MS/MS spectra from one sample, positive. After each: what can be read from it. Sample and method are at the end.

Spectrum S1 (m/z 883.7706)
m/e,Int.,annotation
81.070,1,C6H9+
83.086,1,C6H11+
85.101,1,C6H13+
95.086,1,C7H11+
97.101,1,C7H13+
109.101,1,C8H13+
220.931,1,
220.958,1,
239.236,1,C16H31O+
577.517,4,C35H70NaO4+
579.533,5,
580.541,1,
581.537,1,
582.540,1,
599.500,6,C37H68NaO4+
601.516,6,C37H70NaO4+
605.549,2,C37H74NaO4+
627.532,3,C39H72NaO4+
883.769,100,C55H104NaO6+ precursor
Result: C55H104NaO6+; most likely C55H104O6 as [M+Na]+. No structure assigned. Class: Glycerolipids. tR 1218 s. CE 25.

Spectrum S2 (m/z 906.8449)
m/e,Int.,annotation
81.070,8,C6H9+
83.086,8,C6H11+
85.102,7,C6H13+
95.086,13,C7H11+
97.101,9,C7H13+
109.101,9,C8H13+
123.117,6,C9H15+
265.253,4,C18H33O+
267.267,4,
577.517,18,
579.533,16,
604.537,5,
605.549,100,C39H73O4+
607.565,69,C39H75O4+
633.581,23,C41H77O4+
Result: Level 3: TG 54:1 | C57H108O6 | [M+NH4]+. Only the total of carbons and double bonds is known. tR 1219 s. CE 25.

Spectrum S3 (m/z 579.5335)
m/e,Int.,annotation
81.070,12,C6H9+
83.086,10,C6H11+
85.102,12,C6H13+
95.086,18,C7H11+
97.101,9,C7H13+
99.117,1,C7H15+
109.101,11,C8H13+
111.117,4,C8H15+
123.117,7,C9H15+
125.133,1,C9H17+
137.132,3,C10H17+
144.876,1,
151.147,1,
165.164,1,C12H21+
221.225,1,
239.236,6,C16H31O+
249.257,1,C18H33+
267.267,4,C18H35O+
301.222,1,
579.532,100,C37H71O4+ precursor
Result: The ion is C37H71O4+. Class: Glycerolipids. tR 1219 s. CE 25.

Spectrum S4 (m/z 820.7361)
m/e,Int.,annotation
81.070,17,C6H9+
83.086,10,C6H11+
95.086,24,C7H11+
97.102,9,C7H13+
107.086,6,C8H11+
109.101,15,C8H13+
123.117,12,C9H15+
135.117,5,C10H15+
137.132,8,C10H17+
149.132,5,C11H17+
184.073,24,
211.205,6,
239.237,6,C16H31O+
263.236,10,C18H31O+
301.220,9,
521.457,24,C33H61O4+
523.470,81,
547.471,100,C35H63O4+
549.484,24,
575.502,85,C37H67O4+
577.522,16,C37H69O4+
603.528,12,
Result: Lipid: TG 48:2 (C51H94O6, [M+NH4]+). tR 1216 s. CE 25.

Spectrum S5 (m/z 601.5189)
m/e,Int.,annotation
79.055,4,C6H7+
81.070,20,C6H9+
83.086,10,C6H11+
93.070,6,C7H9+
95.086,22,C7H11+
97.102,7,C7H13+
107.086,5,C8H11+
109.101,12,C8H13+
111.117,3,C8H15+
121.101,9,C9H13+
123.117,9,C9H15+
133.101,3,C10H13+
135.116,8,C10H15+
137.132,3,C10H17+
147.117,2,C11H15+
149.132,5,C11H17+
163.148,4,C12H19+
175.148,2,C13H19+
247.242,2,C18H31+
263.237,6,C18H31O+
265.251,7,
601.518,100,C39H69O4+ precursor
Result: C39H69O4+; most likely C39H70O5 as [M+H-H2O]+. No structure assigned. Class: Glycerolipids. tR 1218 s. CE 25.

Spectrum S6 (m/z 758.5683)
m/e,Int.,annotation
184.073,100,C5H15NO4P+
758.568,5,C42H81NO8P+ precursor
Result: [M+H]+ of PC 34:2, C42H80NO8P. tR 1218 s. CE 25.

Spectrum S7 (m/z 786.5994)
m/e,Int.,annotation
86.097,4,C5H12N+
184.073,100,C5H15NO4P+
Result: phosphatidylcholine; PC 36:2; C44H84NO8P; [M+H]+. tR 1216 s. CE 25.

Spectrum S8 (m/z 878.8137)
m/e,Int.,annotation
81.070,8,C6H9+
83.086,7,C6H11+
85.101,5,C6H13+
95.086,12,C7H11+
97.101,7,C7H13+
109.101,8,C8H13+
123.117,5,C9H15+
239.236,7,C16H31O+
265.252,6,
576.506,5,
577.517,90,
579.533,100,C37H71O4+
580.538,5,
581.539,4,
605.549,65,C39H73O4+
Result: Level 3: TG 52:1 | C55H104O6 | [M+NH4]+. Only the total of carbons and double bonds is known. tR 1218 s. CE 25.

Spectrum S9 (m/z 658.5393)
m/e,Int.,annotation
79.055,6,C6H7+
81.070,12,C6H9+
89.060,24,
93.070,7,C7H9+
95.086,14,C7H11+
102.127,6,
109.101,8,C8H13+
119.086,8,C9H11+
121.101,6,C9H13+
133.085,23,
171.117,6,C13H15+
177.112,11,
201.165,6,C15H21+
269.225,6,
301.217,6,C20H29O2+
311.235,7,
313.273,100,C19H37O3+
313.314,6,
337.275,24,C21H37O3+
385.274,13,C25H37O3+
459.277,10,
623.503,9,C41H67O4+ loss of H2O + NH3
Result: Ion formula probably C41H72NO5+. tR 1219 s. CE 25.

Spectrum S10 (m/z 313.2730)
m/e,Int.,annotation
81.070,11,C6H9+
83.086,11,C6H11+
85.102,11,C6H13+
95.086,17,C7H11+
97.102,10,C7H13+
102.128,2,
107.086,3,C8H11+
109.101,12,C8H13+
111.116,5,C8H15+
123.117,7,C9H15+ loss of C10H22O3
135.117,3,C10H15+ loss of C9H22O3
137.132,4,
151.148,3,C11H19+ loss of C8H18O3
217.195,6,C16H25+ loss of C3H12O3
225.220,3,
235.205,4,C16H27O+ loss of C3H10O2
239.237,2,C16H31O+ loss of C3H6O2
253.216,3,C16H29O2+ loss of C3H8O
257.247,6,C16H33O2+ loss of C3H4O
271.226,19,C16H31O3+ loss of C3H6
301.217,5,
313.273,100,C19H37O3+ precursor
Result: The ion is C19H37O3+. May be an in-source fragment. tR 1220 s. CE 25.

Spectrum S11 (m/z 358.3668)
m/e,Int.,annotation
76.940,1,
88.112,1,C5H14N+
157.960,1,
340.357,1,C22H46NO+ loss of H2O
358.367,100,C22H48NO2+ precursor
Result: The ion is C22H48NO2+. tR 1219 s. CE 25.
Chance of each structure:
20-(2-hydroxyethylamino)icosan-1-ol, OCCCCCCCCCCCCCCCCCCCCNCCO as [M+H]+ (0.05)
Butyl stearate, CCCCCCCCCCCCCCCCCC(=O)OCCCC as [M+NH4]+ (0.04)
18-(4-hydroxybutylamino)octadecan-1-ol, OCCCCCCCCCCCCCCCCCCNCCCCO as [M+H]+ (0.03)
none of these (0.88)

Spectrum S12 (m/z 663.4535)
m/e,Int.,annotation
439.202,21,C26H32O4P+
495.265,100,C30H40O4P+ loss of C12H24
551.327,72,C34H48O4P+ loss of C8H16
607.390,41,C38H56O4P+ loss of C4H8
663.452,11,C42H64O4P+ precursor
Result: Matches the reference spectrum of Tris(2,4-di-tert-butylphenyl)phosphate. Formula C42H63O4P, ion [M+H]+, structure CC(C)(C)c1ccc(OP(=O)(Oc2ccc(C(C)(C)C)cc2C(C)(C)C)Oc2ccc(C(C)(C)C)cc2C(C)(C)C)c(C(C)(C)C)c1. (Organic acids and derivatives > Organic phosphoric acids and derivatives). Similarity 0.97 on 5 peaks. tR 1218 s. CE 25.

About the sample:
Organism: Mus musculus
Mass spectrometer: Thermo Q Exactive Plus Orbitrap
Study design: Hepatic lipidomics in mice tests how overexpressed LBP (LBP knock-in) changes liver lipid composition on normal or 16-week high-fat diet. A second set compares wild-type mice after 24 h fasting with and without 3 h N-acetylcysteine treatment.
Genotype: wild type
Material: liver
Method: positive mode, reversed phase C18
Treatment: 24 h fasting, no NAC
Sample: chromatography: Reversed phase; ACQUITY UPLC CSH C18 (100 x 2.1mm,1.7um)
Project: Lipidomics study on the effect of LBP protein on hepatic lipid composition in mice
